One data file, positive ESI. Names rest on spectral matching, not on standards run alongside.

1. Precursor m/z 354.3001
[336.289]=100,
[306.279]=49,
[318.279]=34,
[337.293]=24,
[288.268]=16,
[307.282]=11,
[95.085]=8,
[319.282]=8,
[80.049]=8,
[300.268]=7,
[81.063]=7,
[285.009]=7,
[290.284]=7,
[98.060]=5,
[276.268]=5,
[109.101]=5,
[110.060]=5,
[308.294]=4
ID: Likely formula C21H39NO3 ([M+H]+, ion C21H40NO3+). Estimated probability 0.91.
Annotated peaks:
  m/z 336.289 C21H38NO2+
  m/z 318.279 C21H36NO+
  m/z 308.294 C20H38NO+
  m/z 306.279 C20H36NO+
  m/z 300.268 C21H34N+
  m/z 290.284 C20H36N+
  m/z 288.268 C20H34N+
  m/z 276.268 C19H34N+
  m/z 110.060 C6H8NO+
  m/z 109.101 C8H13+
  m/z 98.060 C5H8NO+
  m/z 95.085 C7H11+
  m/z 80.049 C5H6N+

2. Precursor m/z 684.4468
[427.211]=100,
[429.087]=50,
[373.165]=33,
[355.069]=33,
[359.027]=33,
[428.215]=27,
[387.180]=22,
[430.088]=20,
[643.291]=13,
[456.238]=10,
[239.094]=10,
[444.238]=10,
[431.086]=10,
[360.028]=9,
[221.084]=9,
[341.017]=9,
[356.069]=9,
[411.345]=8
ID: Unknown.

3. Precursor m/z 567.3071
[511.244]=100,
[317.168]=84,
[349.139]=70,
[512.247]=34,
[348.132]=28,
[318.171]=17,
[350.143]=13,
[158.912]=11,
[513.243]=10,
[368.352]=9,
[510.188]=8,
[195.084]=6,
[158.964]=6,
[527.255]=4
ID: Not annotated.

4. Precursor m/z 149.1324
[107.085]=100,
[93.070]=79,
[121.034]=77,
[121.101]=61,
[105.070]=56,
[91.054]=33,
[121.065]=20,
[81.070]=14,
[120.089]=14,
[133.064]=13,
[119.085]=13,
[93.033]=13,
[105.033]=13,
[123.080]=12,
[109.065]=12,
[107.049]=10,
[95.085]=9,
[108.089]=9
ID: Composition C11H17+; not identified further. Estimated probability 1.00.
Annotated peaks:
  m/z 121.101 C9H13+
  m/z 119.085 C9H11+
  m/z 107.085 C8H11+
  m/z 105.070 C8H9+
  m/z 95.085 C7H11+
  m/z 93.070 C7H9+
  m/z 91.054 C7H7+
  m/z 81.070 C6H9+

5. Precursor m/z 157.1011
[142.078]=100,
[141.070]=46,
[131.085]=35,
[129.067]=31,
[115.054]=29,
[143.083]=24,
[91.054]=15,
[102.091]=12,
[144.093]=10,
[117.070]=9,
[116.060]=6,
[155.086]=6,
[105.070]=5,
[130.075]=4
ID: Composition C12H13+; not identified further. Estimated probability 1.00.
Annotated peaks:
  m/z 142.078 C11H10+•
  m/z 141.070 C11H9+
  m/z 131.085 C10H11+
  m/z 117.070 C9H9+
  m/z 115.054 C9H7+
  m/z 105.070 C8H9+
  m/z 91.054 C7H7+

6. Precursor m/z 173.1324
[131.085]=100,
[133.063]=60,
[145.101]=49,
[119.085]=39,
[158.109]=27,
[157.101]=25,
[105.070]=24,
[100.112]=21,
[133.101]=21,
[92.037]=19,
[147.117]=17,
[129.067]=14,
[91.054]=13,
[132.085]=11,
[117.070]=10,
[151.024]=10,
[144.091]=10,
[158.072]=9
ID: Composition C13H17+; not identified further. Estimated probability 0.96.
Annotated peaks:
  m/z 158.109 C12H14+•
  m/z 157.101 C12H13+
  m/z 147.117 C11H15+
  m/z 145.101 C11H13+
  m/z 133.101 C10H13+
  m/z 131.085 C10H11+
  m/z 119.085 C9H11+
  m/z 117.070 C9H9+
  m/z 105.070 C8H9+
  m/z 91.054 C7H7+

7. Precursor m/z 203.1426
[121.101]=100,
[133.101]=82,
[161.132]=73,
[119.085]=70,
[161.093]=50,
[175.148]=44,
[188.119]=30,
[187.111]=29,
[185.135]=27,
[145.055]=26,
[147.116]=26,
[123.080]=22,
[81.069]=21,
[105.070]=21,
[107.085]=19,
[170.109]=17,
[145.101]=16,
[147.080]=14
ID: Composition C14H19O+; not identified further. Estimated probability 1.00.
Annotated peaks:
  m/z 188.119 C13H16O+•
  m/z 187.111 C13H15O+
  m/z 175.148 C13H19+
  m/z 170.109 C13H14+•
  m/z 161.132 C12H17+
  m/z 147.116 C11H15+
  m/z 147.080 C10H11O+
  m/z 145.101 C11H13+
  m/z 133.101 C10H13+
  m/z 123.080 C8H11O+
  m/z 121.101 C9H13+
  m/z 119.085 C9H11+
  m/z 107.085 C8H11+
  m/z 105.070 C8H9+

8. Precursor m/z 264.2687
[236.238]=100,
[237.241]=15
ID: Composition C18H34N+; not identified further. Estimated probability 0.97.
Annotated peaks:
  m/z 236.238 C16H30N+

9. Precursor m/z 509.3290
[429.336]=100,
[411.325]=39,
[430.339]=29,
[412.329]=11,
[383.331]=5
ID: No annotation.

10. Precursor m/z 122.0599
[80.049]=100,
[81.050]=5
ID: Likely formula C7H7NO ([M+H]+, ion C7H8NO+). Estimated probability 0.96.
Chance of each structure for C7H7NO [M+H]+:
  0.35 2-Acetylpyridine, CC(=O)c1ccccn1
  0.12 3-acetylpyridine, CC(=O)c1cccnc1
  0.07 1-pyridin-4-ylethenol, C=C(O)c1ccncc1
  0.46 not listed
Annotated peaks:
  m/z 80.049 C5H6N+

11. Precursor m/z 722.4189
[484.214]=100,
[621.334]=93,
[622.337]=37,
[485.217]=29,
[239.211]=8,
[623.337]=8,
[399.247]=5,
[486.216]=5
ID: Not annotated.

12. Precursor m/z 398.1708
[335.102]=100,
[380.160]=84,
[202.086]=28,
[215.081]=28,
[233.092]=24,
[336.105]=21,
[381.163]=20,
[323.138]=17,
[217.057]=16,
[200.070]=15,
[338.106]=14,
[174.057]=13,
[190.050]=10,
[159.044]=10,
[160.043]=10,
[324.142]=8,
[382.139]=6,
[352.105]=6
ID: C21H23N3O5, [M+H]+: Abexinostat or an isomer (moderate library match). CN(C)Cc1c(C(=O)NCCOc2ccc(C(O)=NO)cc2)oc2ccccc12. Belongs to Organoheterocyclic compounds / Benzofurans.
Annotated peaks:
  m/z 380.160 C21H22N3O4+
  m/z 335.102 C19H15N2O4+
  m/z 233.092 C12H13N2O3+
  m/z 215.081 C12H11N2O2+
  m/z 202.086 C12H12NO2+
  m/z 200.070 C12H10NO2+
  m/z 190.050 C10H8NO3+
  m/z 159.044 C10H7O2+

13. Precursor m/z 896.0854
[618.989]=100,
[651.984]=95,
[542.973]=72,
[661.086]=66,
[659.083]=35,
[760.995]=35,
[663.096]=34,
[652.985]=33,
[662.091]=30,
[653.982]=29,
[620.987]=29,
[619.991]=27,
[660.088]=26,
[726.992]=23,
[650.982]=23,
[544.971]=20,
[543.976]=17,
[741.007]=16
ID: Unknown.

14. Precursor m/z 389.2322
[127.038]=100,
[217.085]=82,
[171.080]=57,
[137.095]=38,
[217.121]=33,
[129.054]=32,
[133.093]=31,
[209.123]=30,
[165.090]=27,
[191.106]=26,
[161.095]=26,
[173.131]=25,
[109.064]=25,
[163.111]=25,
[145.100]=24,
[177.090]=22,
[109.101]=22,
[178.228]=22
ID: Composition C23H33O5+; not identified further. Estimated probability 1.00.
Annotated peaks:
  m/z 217.121 C14H17O2+
  m/z 217.085 C13H13O3+
  m/z 191.106 C12H15O2+
  m/z 177.090 C11H13O2+
  m/z 173.131 C13H17+
  m/z 171.080 C12H11O+
  m/z 165.090 C10H13O2+
  m/z 163.111 C11H15O+
  m/z 161.095 C11H13O+
  m/z 145.100 C11H13+
  m/z 137.095 C9H13O+
  m/z 129.054 C6H9O3+
  m/z 127.038 C6H7O3+
  m/z 109.101 C8H13+
  m/z 109.064 C7H9O+

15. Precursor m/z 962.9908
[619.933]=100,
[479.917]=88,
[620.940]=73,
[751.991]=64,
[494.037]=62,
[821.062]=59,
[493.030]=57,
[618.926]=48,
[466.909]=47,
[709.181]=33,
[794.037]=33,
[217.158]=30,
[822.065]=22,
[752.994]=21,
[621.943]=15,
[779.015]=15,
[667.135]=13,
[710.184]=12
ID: Not annotated.
